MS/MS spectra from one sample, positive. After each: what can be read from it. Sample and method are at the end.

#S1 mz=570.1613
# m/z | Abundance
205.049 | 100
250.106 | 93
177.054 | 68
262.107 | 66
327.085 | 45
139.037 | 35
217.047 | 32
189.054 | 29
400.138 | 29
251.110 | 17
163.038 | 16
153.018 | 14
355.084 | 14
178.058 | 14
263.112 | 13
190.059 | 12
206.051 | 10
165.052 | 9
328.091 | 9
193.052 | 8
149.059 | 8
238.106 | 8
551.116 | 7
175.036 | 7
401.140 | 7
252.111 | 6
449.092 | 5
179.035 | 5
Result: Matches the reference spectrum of Purines V-VIII gallate. Formula C28H27NO12, ion [M+H]+, structure CCN1C(=O)CCC1c1c(O)cc(O)c2c1OC(c1cc(O)c(O)c(O)c1)C(OC(=O)c1cc(O)c(O)c(O)c1)C2. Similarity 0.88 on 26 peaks. Observed at 230 s.

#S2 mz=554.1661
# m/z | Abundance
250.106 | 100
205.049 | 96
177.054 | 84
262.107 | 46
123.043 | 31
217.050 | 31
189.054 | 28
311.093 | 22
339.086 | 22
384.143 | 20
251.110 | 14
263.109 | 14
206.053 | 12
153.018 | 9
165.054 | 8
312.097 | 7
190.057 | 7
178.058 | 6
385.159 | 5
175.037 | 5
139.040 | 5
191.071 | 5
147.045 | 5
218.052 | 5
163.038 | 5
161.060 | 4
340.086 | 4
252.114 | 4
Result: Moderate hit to Purines I-IV gallate, CCN1C(=O)CCC1c1c(O)cc(O)c2c1OC(c1ccc(O)c(O)c1)C(OC(=O)c1cc(O)c(O)c(O)c1)C2; C28H27NO11 as [M+H]+. The formula is firmer than the structure. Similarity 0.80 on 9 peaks. Observed at 245 s.

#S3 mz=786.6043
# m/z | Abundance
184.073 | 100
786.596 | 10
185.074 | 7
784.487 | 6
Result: Ion formula C44H85NO8P+; adduct and structure open. Likely class: Glycerophospholipids. (p = 1.00). Observed at 504 s.

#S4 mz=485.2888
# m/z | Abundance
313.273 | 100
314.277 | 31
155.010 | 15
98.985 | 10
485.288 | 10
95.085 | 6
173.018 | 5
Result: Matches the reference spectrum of LPG 16:0: C22H45O9P, ion [M+H]+. (lysophosphatidylglycerol). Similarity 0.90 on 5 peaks. Observed at 423 s.

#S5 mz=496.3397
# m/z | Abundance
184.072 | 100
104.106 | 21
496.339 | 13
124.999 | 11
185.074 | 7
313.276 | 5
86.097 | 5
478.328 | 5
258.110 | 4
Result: LPC 16:0, C24H50NO7P, [M+H]+; lysophosphatidylcholine by its class-specific fragments. Observed at 421 s.

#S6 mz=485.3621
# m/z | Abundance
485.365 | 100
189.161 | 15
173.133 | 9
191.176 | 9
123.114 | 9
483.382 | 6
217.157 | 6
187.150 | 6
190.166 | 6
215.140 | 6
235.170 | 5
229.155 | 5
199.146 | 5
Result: Unassigned. Observed at 526 s.

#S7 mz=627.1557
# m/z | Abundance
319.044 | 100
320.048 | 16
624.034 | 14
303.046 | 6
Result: Ion formula C27H31O17+; adduct and structure open. Likely class: Flavonoids. (p = 1.00). Observed at 211 s.

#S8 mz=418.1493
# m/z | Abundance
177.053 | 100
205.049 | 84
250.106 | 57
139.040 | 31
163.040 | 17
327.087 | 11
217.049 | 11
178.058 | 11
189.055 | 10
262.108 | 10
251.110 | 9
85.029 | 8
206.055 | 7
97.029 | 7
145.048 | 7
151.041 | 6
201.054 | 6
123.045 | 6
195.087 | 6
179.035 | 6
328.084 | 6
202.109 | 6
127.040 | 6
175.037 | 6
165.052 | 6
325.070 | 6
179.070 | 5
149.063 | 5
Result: Level 3: C21H23NO8 | [M+H]+ | N-ethyl-2-pyrrolidinone substituted flavan-3-ols (three hydroxy groups on B-ring) or isomer | CCN1C(=O)CCC1c1c(O)cc(O)c2c1OC(c1cc(O)c(O)c(O)c1)C(O)C2. Belongs to Phenylpropanoids and polyketides > Flavonoids. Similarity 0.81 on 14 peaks. Observed at 206 s.

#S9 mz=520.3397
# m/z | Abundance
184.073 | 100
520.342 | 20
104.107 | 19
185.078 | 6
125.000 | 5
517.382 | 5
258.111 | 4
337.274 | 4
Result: LPC 18:2, C26H50NO7P, [M+H]+; lysophosphatidylcholine by its class-specific fragments. Observed at 408 s.

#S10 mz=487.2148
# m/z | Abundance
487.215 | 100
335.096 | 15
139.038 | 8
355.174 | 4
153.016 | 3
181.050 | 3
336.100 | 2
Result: C21H36NaO11+; most likely C21H36O11 as [M+Na]+. No structure assigned. (p = 0.98). Observed at 234 s.

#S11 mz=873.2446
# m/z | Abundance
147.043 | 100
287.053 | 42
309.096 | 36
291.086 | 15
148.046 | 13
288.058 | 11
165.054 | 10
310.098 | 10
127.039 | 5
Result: Peaks explained: 309.096 C15H17O7+, 291.086 C15H15O6+, 287.053 C15H11O6+, 165.054 C9H9O3+, 147.043 C9H7O2+, 127.039 C6H7O3+. Neutral formula C41H44O21 ([M+H]+); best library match camellikaempferoside A, SMILES CC1OC(OCC2OC(Oc3c(-c4ccc(O)cc4)oc4cc(O)cc(O)c4c3=O)C(OC(=O)C=Cc3ccc(O)cc3)C(OC3OCC(O)C(O)C3O)C2O)C(O)C(O)C1O. No standard was run, so an isomer is possible. Class: Phenylpropanoids and polyketides > Flavonoids. Observed at 275 s.

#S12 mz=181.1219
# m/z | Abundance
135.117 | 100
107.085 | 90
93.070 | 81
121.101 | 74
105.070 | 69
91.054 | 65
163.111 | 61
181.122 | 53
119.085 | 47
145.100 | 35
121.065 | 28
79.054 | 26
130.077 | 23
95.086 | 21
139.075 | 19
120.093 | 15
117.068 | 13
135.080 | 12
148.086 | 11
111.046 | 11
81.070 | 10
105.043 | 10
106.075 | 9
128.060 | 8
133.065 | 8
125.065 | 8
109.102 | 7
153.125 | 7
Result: Tentative: Dihydroactinidiolide (C11H16O2, [M+H]+), C12(C)CCCC(C)(C)C1=CC(=O)O2, or a close isomer. Compound class: Benzofurans. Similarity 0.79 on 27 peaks. Observed at 308 s.

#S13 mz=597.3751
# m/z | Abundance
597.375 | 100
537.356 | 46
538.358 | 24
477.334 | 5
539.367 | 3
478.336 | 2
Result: C34H54NaO7+; most likely C34H54O7 as [M+Na]+. No structure assigned. (p = 0.99). Observed at 429 s.

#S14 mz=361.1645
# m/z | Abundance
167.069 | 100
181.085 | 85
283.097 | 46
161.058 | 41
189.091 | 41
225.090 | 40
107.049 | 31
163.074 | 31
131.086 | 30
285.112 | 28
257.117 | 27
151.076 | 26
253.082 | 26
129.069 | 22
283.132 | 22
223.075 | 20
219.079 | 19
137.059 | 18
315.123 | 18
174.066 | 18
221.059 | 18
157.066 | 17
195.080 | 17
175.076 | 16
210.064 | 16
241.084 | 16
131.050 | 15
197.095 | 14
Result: Ion formula C20H25O6+; adduct and structure open. (p = 1.00). Observed at 259 s.

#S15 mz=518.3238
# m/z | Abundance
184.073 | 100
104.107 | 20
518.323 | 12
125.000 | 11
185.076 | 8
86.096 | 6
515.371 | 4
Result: Assigned ions: 184.073 C5H15NO4P+, 125.000 C2H6O4P+, 104.107 C5H14NO+. lysophosphatidylcholine; LPC 18:3; C26H48NO7P; [M+H]+. Observed at 390 s.

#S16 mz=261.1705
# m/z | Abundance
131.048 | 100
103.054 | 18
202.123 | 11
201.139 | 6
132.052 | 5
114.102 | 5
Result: Assigned ions: 131.048 C9H7O+, 103.054 C8H7+. C14H21N4O+; most likely C14H20N4O as [M+H]+. No structure assigned. Likely class: Cinnamic acids and derivatives. (p = 0.98). Observed at 220 s.
Candidates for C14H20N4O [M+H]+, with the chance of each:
- N-[4-(diaminomethylideneamino)butyl]-3-phenylprop-2-enamide, N=C(N)NCCCCNC(=O)C=Cc1ccccc1 (in silico), p=23%
- something else, p=77%

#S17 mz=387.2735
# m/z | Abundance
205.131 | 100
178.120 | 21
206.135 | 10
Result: Fragment formulas: 205.131 C10H18N2NaO+, 178.120 C9H17NNaO+. Ion formula C20H36N4NaO2+; adduct and structure open. (p = 0.98). Observed at 245 s.

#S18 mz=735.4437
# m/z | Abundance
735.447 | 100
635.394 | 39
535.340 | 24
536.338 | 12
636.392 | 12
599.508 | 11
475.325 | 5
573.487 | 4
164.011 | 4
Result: C42H64NaO9+; most likely C42H64O9 as [M+Na]+. No structure assigned. (p = 0.92). Observed at 488 s.
Candidates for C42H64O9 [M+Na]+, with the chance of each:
- C=CCCC(=O)OCC1(C)C(O)CCC2(C)C1CCC1(C)C2CC=C2C3CC(C)(C)C(OC(C)=O)C(O)C3(COC(=O)CCC=C)C(O)CC21C, p=21%
- CC=C(C)C(=O)OC1C(OC(=O)C(C)=CC)C2(CO)C(CC1(C)C)C1=CCC3C4(C)CCC(O)C(C)(C)C4CCC3(C)C1(C)C(O)C2OC(C)=O, p=10%
- something else, p=69%

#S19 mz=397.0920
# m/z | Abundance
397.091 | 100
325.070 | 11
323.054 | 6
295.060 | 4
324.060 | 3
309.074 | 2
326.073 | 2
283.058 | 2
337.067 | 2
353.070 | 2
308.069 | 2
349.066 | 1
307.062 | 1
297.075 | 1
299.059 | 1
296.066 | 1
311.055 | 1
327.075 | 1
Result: Ion formula C21H17O8+; adduct and structure open. (p = 0.97). Observed at 290 s.

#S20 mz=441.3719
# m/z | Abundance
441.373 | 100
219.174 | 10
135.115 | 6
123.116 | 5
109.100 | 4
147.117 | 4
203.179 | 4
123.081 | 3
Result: Ion formula C30H49O2+; adduct and structure open. (p = 0.99). Observed at 535 s.

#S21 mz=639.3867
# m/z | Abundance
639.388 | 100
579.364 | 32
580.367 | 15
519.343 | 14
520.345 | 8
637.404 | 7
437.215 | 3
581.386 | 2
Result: C36H56NaO8+; most likely C36H56O8 as [M+Na]+. No structure assigned. (p = 0.95). Observed at 462 s.
Candidates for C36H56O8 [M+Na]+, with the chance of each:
- CC(=O)OC(CC(C)C1=C2CC(OC(C)=O)C3C4(C)CCC(=O)C(C)(C)C4CCC3(C)C2(C)CC1)C(OC(C)=O)C(C)(C)O, p=5%
- CC(=O)OC1CC2(C)C3CC(OC(C)=O)C4C(C)(C)C(OC(C)=O)CCC45CC35CCC2(C)C1C1(C)CCC(C(C)(C)O)O1, p=5%
- something else, p=90%

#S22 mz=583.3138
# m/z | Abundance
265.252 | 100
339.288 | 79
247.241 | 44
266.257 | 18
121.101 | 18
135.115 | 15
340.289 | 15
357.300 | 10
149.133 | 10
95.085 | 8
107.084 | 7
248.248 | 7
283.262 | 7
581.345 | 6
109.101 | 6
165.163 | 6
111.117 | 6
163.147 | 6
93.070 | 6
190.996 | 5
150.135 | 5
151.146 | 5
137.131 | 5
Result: C27H51O11S+; most likely C27H50O11S as [M+H]+. No structure assigned. Likely class: Glycerolipids. (p = 0.93). Observed at 423 s.

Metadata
Source: Camellia sinensis
Mass spectrometer: maXis
Method: C18 RP-UHPLC, maXis Impact HD, ESI positive
Material: dry tea leaves
Treatment: no brewing (dry leaves)
Strain: Oolong tea
Brand: Allegro
Extract: ethanol-water (19:1)
Dataset: Sytem wide MS class 2018 Food group 5 tea
Tags: tea, food, GFOP
